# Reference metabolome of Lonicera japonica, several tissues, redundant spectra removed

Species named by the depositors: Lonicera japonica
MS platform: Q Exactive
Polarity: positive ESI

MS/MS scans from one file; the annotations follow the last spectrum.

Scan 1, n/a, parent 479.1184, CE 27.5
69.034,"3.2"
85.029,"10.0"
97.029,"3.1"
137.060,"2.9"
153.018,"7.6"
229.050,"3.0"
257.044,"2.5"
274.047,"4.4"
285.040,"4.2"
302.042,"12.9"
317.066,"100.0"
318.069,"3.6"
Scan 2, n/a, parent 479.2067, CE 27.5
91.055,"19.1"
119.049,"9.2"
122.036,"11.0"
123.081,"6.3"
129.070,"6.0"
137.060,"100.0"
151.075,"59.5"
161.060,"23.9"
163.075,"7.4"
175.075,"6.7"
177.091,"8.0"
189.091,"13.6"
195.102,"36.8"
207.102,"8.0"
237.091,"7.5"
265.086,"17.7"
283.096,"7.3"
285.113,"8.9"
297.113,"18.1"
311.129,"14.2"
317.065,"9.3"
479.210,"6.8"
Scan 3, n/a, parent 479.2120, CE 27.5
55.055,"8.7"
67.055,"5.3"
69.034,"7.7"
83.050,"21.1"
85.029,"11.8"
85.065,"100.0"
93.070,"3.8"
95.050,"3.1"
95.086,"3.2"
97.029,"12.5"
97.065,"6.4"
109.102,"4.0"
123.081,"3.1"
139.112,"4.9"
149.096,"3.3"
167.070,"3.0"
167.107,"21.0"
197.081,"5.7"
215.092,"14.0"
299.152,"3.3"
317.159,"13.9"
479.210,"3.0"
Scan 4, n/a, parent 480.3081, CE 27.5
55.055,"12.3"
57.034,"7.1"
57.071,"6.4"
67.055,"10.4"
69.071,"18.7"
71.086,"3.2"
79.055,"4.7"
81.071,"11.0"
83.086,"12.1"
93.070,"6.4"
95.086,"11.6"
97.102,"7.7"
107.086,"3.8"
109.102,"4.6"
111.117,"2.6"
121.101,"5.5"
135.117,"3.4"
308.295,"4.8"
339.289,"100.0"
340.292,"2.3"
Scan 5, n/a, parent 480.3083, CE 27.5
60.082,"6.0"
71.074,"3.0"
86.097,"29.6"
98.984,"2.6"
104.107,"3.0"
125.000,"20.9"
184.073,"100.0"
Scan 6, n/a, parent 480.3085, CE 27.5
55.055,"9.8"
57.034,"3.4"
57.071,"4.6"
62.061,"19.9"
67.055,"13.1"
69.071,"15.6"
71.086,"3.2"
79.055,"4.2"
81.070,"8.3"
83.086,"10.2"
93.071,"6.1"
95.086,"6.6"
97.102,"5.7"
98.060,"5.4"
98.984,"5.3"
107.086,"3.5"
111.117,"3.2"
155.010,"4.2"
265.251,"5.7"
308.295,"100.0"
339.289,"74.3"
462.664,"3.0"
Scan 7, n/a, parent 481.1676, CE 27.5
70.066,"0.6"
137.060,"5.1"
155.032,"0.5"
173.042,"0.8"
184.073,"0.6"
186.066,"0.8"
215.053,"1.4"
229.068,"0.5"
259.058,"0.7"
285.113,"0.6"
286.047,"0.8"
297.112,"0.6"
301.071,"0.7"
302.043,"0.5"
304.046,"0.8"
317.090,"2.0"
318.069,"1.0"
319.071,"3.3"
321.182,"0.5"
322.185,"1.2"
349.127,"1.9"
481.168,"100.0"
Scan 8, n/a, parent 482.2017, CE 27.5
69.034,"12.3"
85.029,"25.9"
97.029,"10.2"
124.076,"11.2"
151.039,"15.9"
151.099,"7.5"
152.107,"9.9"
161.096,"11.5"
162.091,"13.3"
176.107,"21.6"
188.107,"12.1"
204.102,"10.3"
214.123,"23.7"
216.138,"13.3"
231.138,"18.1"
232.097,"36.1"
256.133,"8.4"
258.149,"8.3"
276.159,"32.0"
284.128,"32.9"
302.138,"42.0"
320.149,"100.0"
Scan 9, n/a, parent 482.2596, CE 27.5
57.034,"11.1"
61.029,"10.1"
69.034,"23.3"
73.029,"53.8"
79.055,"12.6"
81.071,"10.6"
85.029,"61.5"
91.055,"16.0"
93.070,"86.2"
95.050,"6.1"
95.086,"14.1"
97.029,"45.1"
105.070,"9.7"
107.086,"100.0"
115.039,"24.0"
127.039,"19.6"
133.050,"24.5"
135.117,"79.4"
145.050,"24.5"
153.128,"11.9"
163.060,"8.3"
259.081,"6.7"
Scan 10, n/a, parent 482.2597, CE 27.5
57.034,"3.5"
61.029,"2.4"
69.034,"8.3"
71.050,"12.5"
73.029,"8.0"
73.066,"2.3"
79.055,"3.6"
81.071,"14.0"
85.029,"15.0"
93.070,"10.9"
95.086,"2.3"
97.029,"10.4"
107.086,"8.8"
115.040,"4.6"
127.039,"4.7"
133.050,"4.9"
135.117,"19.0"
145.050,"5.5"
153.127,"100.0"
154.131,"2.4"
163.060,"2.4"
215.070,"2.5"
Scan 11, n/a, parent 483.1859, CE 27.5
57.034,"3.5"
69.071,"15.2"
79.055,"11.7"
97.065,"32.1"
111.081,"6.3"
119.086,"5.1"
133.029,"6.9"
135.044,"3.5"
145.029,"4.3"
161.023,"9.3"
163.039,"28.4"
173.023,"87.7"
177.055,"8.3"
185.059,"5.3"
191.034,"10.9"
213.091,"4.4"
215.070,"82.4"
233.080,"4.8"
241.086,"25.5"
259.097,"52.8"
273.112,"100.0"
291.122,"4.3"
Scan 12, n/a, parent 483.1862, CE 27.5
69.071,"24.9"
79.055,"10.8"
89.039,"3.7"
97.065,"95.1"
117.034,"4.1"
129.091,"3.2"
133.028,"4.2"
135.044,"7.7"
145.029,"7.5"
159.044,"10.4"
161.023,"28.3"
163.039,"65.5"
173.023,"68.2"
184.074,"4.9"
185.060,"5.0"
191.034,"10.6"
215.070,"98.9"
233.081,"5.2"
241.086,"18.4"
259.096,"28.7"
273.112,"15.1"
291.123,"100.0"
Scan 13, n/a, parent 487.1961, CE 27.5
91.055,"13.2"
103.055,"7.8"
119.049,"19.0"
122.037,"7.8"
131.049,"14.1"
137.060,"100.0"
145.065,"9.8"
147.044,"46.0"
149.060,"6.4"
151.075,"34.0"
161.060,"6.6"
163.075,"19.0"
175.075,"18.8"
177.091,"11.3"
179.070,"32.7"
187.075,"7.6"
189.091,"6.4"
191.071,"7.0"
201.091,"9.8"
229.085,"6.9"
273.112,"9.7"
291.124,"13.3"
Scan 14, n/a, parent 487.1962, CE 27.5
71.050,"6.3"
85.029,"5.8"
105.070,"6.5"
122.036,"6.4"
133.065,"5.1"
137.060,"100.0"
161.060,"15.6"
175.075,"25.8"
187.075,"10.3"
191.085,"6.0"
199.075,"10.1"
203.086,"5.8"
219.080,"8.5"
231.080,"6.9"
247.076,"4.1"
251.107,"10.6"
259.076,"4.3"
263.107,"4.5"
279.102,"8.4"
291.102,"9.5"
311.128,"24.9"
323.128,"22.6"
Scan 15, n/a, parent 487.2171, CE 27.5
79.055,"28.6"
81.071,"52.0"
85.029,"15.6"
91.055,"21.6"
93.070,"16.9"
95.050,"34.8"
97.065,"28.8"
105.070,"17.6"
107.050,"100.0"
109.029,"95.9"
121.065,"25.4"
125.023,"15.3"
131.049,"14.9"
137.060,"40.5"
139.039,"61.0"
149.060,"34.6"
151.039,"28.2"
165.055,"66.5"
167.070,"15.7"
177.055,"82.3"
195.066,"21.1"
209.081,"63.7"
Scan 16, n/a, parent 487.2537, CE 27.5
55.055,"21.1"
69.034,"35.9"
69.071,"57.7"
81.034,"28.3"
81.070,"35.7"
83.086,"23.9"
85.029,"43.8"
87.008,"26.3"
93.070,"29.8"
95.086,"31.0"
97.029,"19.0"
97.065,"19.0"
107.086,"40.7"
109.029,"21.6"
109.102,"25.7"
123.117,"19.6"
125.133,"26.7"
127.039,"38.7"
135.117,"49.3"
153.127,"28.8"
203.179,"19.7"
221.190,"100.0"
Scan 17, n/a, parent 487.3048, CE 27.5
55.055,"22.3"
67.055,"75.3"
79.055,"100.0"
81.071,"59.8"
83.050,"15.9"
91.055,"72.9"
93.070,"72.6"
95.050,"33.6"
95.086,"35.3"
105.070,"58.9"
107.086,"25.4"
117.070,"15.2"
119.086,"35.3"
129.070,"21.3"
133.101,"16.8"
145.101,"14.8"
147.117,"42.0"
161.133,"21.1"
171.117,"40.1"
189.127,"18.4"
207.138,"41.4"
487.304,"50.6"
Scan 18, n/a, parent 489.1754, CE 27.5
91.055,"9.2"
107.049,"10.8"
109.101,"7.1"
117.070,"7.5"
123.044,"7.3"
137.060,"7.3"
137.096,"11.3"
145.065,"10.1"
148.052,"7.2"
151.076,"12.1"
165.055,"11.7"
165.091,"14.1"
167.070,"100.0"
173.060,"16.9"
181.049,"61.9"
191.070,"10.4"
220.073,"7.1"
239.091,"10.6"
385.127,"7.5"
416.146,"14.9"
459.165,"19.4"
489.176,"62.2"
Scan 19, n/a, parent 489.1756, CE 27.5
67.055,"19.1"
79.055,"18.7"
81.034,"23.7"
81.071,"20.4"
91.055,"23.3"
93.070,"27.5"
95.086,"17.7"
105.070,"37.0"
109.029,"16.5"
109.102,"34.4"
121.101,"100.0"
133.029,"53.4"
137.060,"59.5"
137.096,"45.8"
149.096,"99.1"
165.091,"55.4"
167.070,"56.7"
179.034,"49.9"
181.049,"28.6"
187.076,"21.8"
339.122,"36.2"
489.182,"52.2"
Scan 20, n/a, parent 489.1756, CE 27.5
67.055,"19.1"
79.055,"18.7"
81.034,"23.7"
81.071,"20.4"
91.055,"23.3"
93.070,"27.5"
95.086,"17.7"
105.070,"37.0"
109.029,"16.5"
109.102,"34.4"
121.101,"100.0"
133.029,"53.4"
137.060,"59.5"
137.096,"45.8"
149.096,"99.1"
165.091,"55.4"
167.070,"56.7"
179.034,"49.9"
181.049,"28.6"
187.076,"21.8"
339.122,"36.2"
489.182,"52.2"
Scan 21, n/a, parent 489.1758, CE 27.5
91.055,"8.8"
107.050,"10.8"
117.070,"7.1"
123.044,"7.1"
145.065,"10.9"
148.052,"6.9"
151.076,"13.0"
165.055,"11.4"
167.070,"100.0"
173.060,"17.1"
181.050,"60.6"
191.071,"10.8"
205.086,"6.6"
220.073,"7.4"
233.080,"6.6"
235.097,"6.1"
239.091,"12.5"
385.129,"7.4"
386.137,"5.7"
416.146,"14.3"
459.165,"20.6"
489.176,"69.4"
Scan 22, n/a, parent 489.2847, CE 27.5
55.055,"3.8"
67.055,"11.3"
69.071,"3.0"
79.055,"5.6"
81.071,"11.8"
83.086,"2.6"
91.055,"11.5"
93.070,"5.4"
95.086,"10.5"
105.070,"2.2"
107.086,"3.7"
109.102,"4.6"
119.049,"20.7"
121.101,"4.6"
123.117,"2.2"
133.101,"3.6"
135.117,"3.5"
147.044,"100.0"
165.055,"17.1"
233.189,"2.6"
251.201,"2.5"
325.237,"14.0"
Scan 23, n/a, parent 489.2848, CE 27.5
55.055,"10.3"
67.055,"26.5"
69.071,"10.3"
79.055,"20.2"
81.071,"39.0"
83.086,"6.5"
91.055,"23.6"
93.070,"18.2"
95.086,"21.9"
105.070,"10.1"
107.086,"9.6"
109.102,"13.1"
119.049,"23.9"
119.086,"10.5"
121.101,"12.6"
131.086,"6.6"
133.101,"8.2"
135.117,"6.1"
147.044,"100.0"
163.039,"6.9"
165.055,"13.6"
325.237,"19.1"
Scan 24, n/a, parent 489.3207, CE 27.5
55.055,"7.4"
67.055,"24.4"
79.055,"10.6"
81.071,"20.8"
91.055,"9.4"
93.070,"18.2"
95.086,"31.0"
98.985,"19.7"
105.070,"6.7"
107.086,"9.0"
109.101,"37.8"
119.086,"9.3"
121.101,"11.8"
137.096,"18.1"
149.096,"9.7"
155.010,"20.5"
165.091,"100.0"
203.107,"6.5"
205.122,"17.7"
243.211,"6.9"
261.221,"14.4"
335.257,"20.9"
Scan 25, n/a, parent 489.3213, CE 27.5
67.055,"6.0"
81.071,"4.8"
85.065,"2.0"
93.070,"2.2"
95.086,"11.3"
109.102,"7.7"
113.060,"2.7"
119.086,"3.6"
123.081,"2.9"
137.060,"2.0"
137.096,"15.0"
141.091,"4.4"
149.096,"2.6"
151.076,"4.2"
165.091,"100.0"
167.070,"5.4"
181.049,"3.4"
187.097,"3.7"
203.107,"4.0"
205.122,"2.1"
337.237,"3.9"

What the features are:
1 (479.1184): C22H22O12, seen as [M+H]+. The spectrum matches Isorhamnetin-3-O-glucoside, COc1cc(-c2oc3cc(O)cc(O)c3c(=O)c2OC2OC(CO)C(O)C(O)C2O)ccc1O (MSI level 2). Regioisomers cannot be ruled out by MS2. (Flavonoids).
Peak assignments: 317.066 = C16H13O7+; 302.042 = C15H10O7+•; 285.040 = C15H9O6+; 257.044 = C14H9O5+; 229.050 = C13H9O4+; 153.018 = C7H5O4+; 97.029 = C5H5O2+; 85.029 = C4H5O2+; 69.034 = C4H5O+
2 (479.2067): Ion formula C28H31O7+; adduct and structure open.
Peak assignments: 479.210 = precursor; 317.065 = C16H13O7+; 311.129 = C19H19O4+; 297.113 = C18H17O4+; 285.113 = C17H17O4+; 283.096 = C17H15O4+; 265.086 = C17H13O3+; 237.091 = C16H13O2+; 207.102 = C12H15O3+; 195.102 = C11H15O3+; 189.091 = C12H13O2+; 177.091 = C11H13O2+; 175.075 = C11H11O2+; 163.075 = C10H11O2+; 161.060 = C10H9O2+; 151.075 = C9H11O2+; 137.060 = C8H9O2+; 129.070 = C10H9+; 123.081 = C8H11O+; 122.036 = C7H6O2+•; 119.049 = C8H7O+; 91.055 = C7H7+
3 (479.2120): Ion formula probably C21H35O12+. (p = 0.83).
Peak assignments: 479.210 = precursor; 317.159 = C15H25O7+; 215.092 = C10H15O5+; 197.081 = C10H13O4+; 167.107 = C10H15O2+; 139.112 = C9H15O+; 109.102 = C8H13+; 97.065 = C6H9O+; 97.029 = C5H5O2+; 85.065 = C5H9O+; 85.029 = C4H5O2+; 83.050 = C5H7O+; 69.034 = C4H5O+; 67.055 = C5H7+; 55.055 = C4H7+
4 (480.3081): Level 3: LPE 18:1 | C23H46NO7P | [M+H]+.
Peak assignments: 339.289 = C21H39O3+; 308.295 = C20H38NO+; 121.101 = C9H13+; 109.102 = C8H13+; 97.102 = C7H13+; 95.086 = C7H11+; 93.070 = C7H9+; 83.086 = C6H11+; 81.071 = C6H9+; 79.055 = C6H7+; 69.071 = C5H9+; 67.055 = C5H7+; 57.071 = C4H9+; 57.034 = C3H5O+; 55.055 = C4H7+
5 (480.3083): lysophosphatidylcholine; LPC 15:1; C23H46NO7P; [M+H]+.
Peak assignments: 184.073 = C5H15NO4P+; 125.000 = C2H6O4P+; 86.097 = C5H12N+; 60.082 = C3H10N+
6 (480.3085): lysophosphatidylethanolamine; LPE 18:1; C23H46NO7P; [M+H]+.
Peak assignments: 339.289 = C21H39O3+; 308.295 = C20H38NO+; 155.010 = C3H8O5P+; 98.984 = H4O4P+; 98.060 = C5H8NO+; 97.102 = C7H13+; 95.086 = C7H11+; 93.071 = C7H9+; 83.086 = C6H11+; 81.070 = C6H9+; 79.055 = C6H7+; 69.071 = C5H9+; 67.055 = C5H7+; 62.061 = C2H8NO+; 57.071 = C4H9+; 55.055 = C4H7+
7 (481.1676): Unassigned.
8 (482.2017): C23H32NO10+; most likely C23H31NO10 as [M+H]+. No structure assigned. Class: Prenol lipids.
Peak assignments: 320.149 = C17H22NO5+; 302.138 = C17H20NO4+; 284.128 = C17H18NO3+; 276.159 = C16H22NO3+; 258.149 = C16H20NO2+; 256.133 = C16H18NO2+; 232.097 = C13H14NO3+; 231.138 = C15H19O2+; 216.138 = C14H18NO+; 214.123 = C14H16NO+; 204.102 = C12H14NO2+; 188.107 = C12H14NO+; 176.107 = C11H14NO+; 162.091 = C10H12NO+; 161.096 = C11H13O+; 152.107 = C9H14NO+; 151.039 = C8H7O3+; 124.076 = C7H10NO+; 97.029 = C5H5O2+; 85.029 = C4H5O2+; 69.034 = C4H5O+
Structure candidates for C23H31NO10 [M+H]+, most likely first: C=CC1C(OC2OC(CO)C(O)C(O)C2O)OC=C(C(=O)O)C1C=CC1=CC=CN(CCO)C1 48%; not listed 52%
9 (482.2596): C21H40NO11+; most likely C21H36O11 as [M+NH4]+. No structure assigned. Class: Prenol lipids. (p = 0.99).
Peak assignments: 259.081 = C11H15O7+; 163.060 = C6H11O5+; 153.128 = C10H17O+; 145.050 = C6H9O4+; 135.117 = C10H15+; 133.050 = C5H9O4+; 127.039 = C6H7O3+; 115.039 = C5H7O3+; 107.086 = C8H11+; 105.070 = C8H9+; 97.029 = C5H5O2+; 95.086 = C7H11+; 95.050 = C6H7O+; 93.070 = C7H9+; 91.055 = C7H7+; 85.029 = C4H5O2+; 81.071 = C6H9+; 79.055 = C6H7+; 73.029 = C3H5O2+; 69.034 = C4H5O+; 61.029 = C2H5O2+; 57.034 = C3H5O+
10 (482.2597): C21H40NO11+; most likely C21H36O11 as [M+NH4]+. No structure assigned. (p = 0.96).
Peak assignments: 153.127 = C10H17O+; 145.050 = C6H9O4+; 135.117 = C10H15+; 133.050 = C5H9O4+; 127.039 = C6H7O3+; 115.040 = C5H7O3+; 107.086 = C8H11+; 97.029 = C5H5O2+; 93.070 = C7H9+; 85.029 = C4H5O2+; 81.071 = C6H9+; 73.029 = C3H5O2+; 71.050 = C4H7O+; 69.034 = C4H5O+
Structure candidates for C21H36O11 [M+NH4]+, most likely first: C=CC1(C)CCC(C(C)(C)OC2OC(COC3OCC(O)(CO)C3O)C(O)C(O)C2O)O1 13%; CC1(C)C2CCC(O)(COC3OC(COC4OCC(O)(CO)C4O)C(O)C(O)C3O)C1C2 4%; CC1(C)OC2(C)CCC1CC2OC1OC(COC2OCC(O)(CO)C2O)C(O)C(O)C1O 4%; Linalool oxide D 3-[apiosyl-(1->6)-glucoside], C=CC1(C)CCC(OC2OC(COC3OCC(O)(CO)C3O)C(O)C(O)C2O)C(C)(C)O1 4%; not listed 75%
11 (483.1859): C23H31O11+; most likely C23H30O11 as [M+H]+. No structure assigned. (p = 0.75).
Peak assignments: 273.112 = C16H17O4+; 259.097 = C15H15O4+; 241.086 = C15H13O3+; 233.080 = C13H13O4+; 215.070 = C13H11O3+; 213.091 = C14H13O2+; 191.034 = C10H7O4+; 177.055 = C10H9O3+; 163.039 = C9H7O3+; 161.023 = C9H5O3+; 145.029 = C9H5O2+; 133.029 = C8H5O2+; 119.086 = C9H11+; 111.081 = C7H11O+; 97.065 = C6H9O+; 79.055 = C6H7+; 69.071 = C5H9+
12 (483.1862): C23H31O11+; most likely C23H30O11 as [M+H]+. No structure assigned.
Peak assignments: 291.123 = C16H19O5+; 273.112 = C16H17O4+; 259.096 = C15H15O4+; 241.086 = C15H13O3+; 233.081 = C13H13O4+; 215.070 = C13H11O3+; 191.034 = C10H7O4+; 185.060 = C12H9O2+; 163.039 = C9H7O3+; 161.023 = C9H5O3+; 159.044 = C10H7O2+; 145.029 = C9H5O2+; 135.044 = C8H7O2+; 133.028 = C8H5O2+; 117.034 = C8H5O+; 97.065 = C6H9O+; 79.055 = C6H7+; 69.071 = C5H9+
13 (487.1961): Ion formula probably C26H31O9+.
Peak assignments: 291.124 = C16H19O5+; 273.112 = C16H17O4+; 201.091 = C13H13O2+; 191.071 = C11H11O3+; 189.091 = C12H13O2+; 187.075 = C12H11O2+; 179.070 = C10H11O3+; 177.091 = C11H13O2+; 175.075 = C11H11O2+; 163.075 = C10H11O2+; 161.060 = C10H9O2+; 151.075 = C9H11O2+; 149.060 = C9H9O2+; 147.044 = C9H7O2+; 145.065 = C10H9O+; 137.060 = C8H9O2+; 131.049 = C9H7O+; 119.049 = C8H7O+; 103.055 = C8H7+; 91.055 = C7H7+
14 (487.1962): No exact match. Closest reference: Dehydrodiconiferyl alcohol 4-O-beta-D-glucopyranoside, COc1cc(C2Oc3c(OC)cc(C=CCO)cc3C2CO)ccc1OC1OC(CO)C(O)C(O)C1O ([M+H-H2O]+ 503.1912), shifted by -15.9949 (-O). That gives C26H31O9+. The scaffold is a hypothesis.
Peak assignments: 323.128 = C20H19O4+; 311.128 = C19H19O4+; 291.102 = C19H15O3+; 279.102 = C18H15O3+; 263.107 = C18H15O2+; 259.076 = C18H11O2+; 251.107 = C17H15O2+; 247.076 = C17H11O2+; 231.080 = C17H11O+; 219.080 = C16H11O+; 203.086 = C16H11+; 199.075 = C13H11O2+; 191.085 = C15H11+; 187.075 = C12H11O2+; 175.075 = C11H11O2+; 161.060 = C10H9O2+; 137.060 = C8H9O2+; 133.065 = C9H9O+; 105.070 = C8H9+; 85.029 = C4H5O2+
15 (487.2171): C23H35O11+; most likely C23H34O11 as [M+H]+. No structure assigned.
Peak assignments: 209.081 = C11H13O4+; 195.066 = C10H11O4+; 177.055 = C10H9O3+; 167.070 = C9H11O3+; 165.055 = C9H9O3+; 151.039 = C8H7O3+; 149.060 = C9H9O2+; 139.039 = C7H7O3+; 137.060 = C8H9O2+; 131.049 = C9H7O+; 125.023 = C6H5O3+; 121.065 = C8H9O+; 109.029 = C6H5O2+; 107.050 = C7H7O+; 105.070 = C8H9+; 97.065 = C6H9O+; 95.050 = C6H7O+; 93.070 = C7H9+; 91.055 = C7H7+; 85.029 = C4H5O2+; 81.071 = C6H9+; 79.055 = C6H7+
Structure candidates for C23H34O11 [M+H]+, most likely first: C=CC1C(OC2OC(CO)C(O)C(O)C2O)OC=C(C(=O)OC)C1C1COC2(CCCCC2)O1 (in silico) 15%; not listed 85%
16 (487.2537): Ion formula C24H39O10+; adduct and structure open.
Peak assignments: 221.190 = C15H25O+; 203.179 = C15H23+; 153.127 = C10H17O+; 135.117 = C10H15+; 127.039 = C6H7O3+; 125.133 = C9H17+; 123.117 = C9H15+; 109.102 = C8H13+; 109.029 = C6H5O2+; 107.086 = C8H11+; 97.065 = C6H9O+; 97.029 = C5H5O2+; 95.086 = C7H11+; 93.070 = C7H9+; 87.008 = C3H3O3+; 85.029 = C4H5O2+; 83.086 = C6H11+; 81.070 = C6H9+; 81.034 = C5H5O+; 69.071 = C5H9+; 69.034 = C4H5O+; 55.055 = C4H7+
17 (487.3048): Ion formula C29H43O6+; adduct and structure open.
Peak assignments: 487.304 = precursor; 207.138 = C13H19O2+; 189.127 = C13H17O+; 171.117 = C13H15+; 161.133 = C12H17+; 147.117 = C11H15+; 145.101 = C11H13+; 133.101 = C10H13+; 129.070 = C10H9+; 119.086 = C9H11+; 117.070 = C9H9+; 107.086 = C8H11+; 105.070 = C8H9+; 95.086 = C7H11+; 95.050 = C6H7O+; 93.070 = C7H9+; 91.055 = C7H7+; 83.050 = C5H7O+; 81.071 = C6H9+; 79.055 = C6H7+; 67.055 = C5H7+; 55.055 = C4H7+
18 (489.1754): Ion formula C25H29O10+; adduct and structure open. (p = 0.94).
Peak assignments: 489.176 = precursor; 459.165 = C24H27O9+; 416.146 = C22H24O8+•; 239.091 = C12H15O5+; 191.070 = C11H11O3+; 181.049 = C9H9O4+; 173.060 = C11H9O2+; 167.070 = C9H11O3+; 165.091 = C10H13O2+; 165.055 = C9H9O3+; 151.076 = C9H11O2+; 145.065 = C10H9O+; 137.096 = C9H13O+; 137.060 = C8H9O2+; 123.044 = C7H7O2+; 117.070 = C9H9+; 109.101 = C8H13+; 107.049 = C7H7O+; 91.055 = C7H7+
19 (489.1756): Unknown.
20 (489.1756): Not annotated.
21 (489.1758): Ion formula C25H29O10+; adduct and structure open. (p = 0.94).
Peak assignments: 489.176 = precursor; 459.165 = C24H27O9+; 416.146 = C22H24O8+•; 385.129 = C21H21O7+; 239.091 = C12H15O5+; 235.097 = C13H15O4+; 205.086 = C12H13O3+; 191.071 = C11H11O3+; 181.050 = C9H9O4+; 173.060 = C11H9O2+; 167.070 = C9H11O3+; 165.055 = C9H9O3+; 151.076 = C9H11O2+; 145.065 = C10H9O+; 123.044 = C7H7O2+; 117.070 = C9H9+; 107.050 = C7H7O+; 91.055 = C7H7+
22 (489.2847): Ion formula C28H41O7+; adduct and structure open.
Peak assignments: 325.237 = C19H33O4+; 165.055 = C9H9O3+; 147.044 = C9H7O2+; 121.101 = C9H13+; 119.049 = C8H7O+; 109.102 = C8H13+; 95.086 = C7H11+; 93.070 = C7H9+; 91.055 = C7H7+; 81.071 = C6H9+; 79.055 = C6H7+; 67.055 = C5H7+
23 (489.2848): Ion formula C28H41O7+; adduct and structure open.
Peak assignments: 325.237 = C19H33O4+; 165.055 = C9H9O3+; 163.039 = C9H7O3+; 147.044 = C9H7O2+; 135.117 = C10H15+; 133.101 = C10H13+; 131.086 = C10H11+; 121.101 = C9H13+; 119.086 = C9H11+; 119.049 = C8H7O+; 109.102 = C8H13+; 107.086 = C8H11+; 105.070 = C8H9+; 95.086 = C7H11+; 93.070 = C7H9+; 91.055 = C7H7+; 83.086 = C6H11+; 81.071 = C6H9+; 79.055 = C6H7+; 69.071 = C5H9+; 67.055 = C5H7+; 55.055 = C4H7+
24 (489.3207): Ion formula C29H45O6+; adduct and structure open. Class: Prenol lipids.
Peak assignments: 261.221 = C18H29O+; 243.211 = C18H27+; 205.122 = C13H17O2+; 203.107 = C13H15O2+; 165.091 = C10H13O2+; 149.096 = C10H13O+; 137.096 = C9H13O+; 121.101 = C9H13+; 119.086 = C9H11+; 109.101 = C8H13+; 107.086 = C8H11+; 105.070 = C8H9+; 95.086 = C7H11+; 93.070 = C7H9+; 91.055 = C7H7+; 81.071 = C6H9+; 79.055 = C6H7+; 67.055 = C5H7+; 55.055 = C4H7+
25 (489.3213): Ion formula C29H45O6+; adduct and structure open. Class: Prenol lipids.
Peak assignments: 203.107 = C13H15O2+; 167.070 = C9H11O3+; 165.091 = C10H13O2+; 151.076 = C9H11O2+; 141.091 = C8H13O2+; 137.096 = C9H13O+; 109.102 = C8H13+; 95.086 = C7H11+; 81.071 = C6H9+; 67.055 = C5H7+
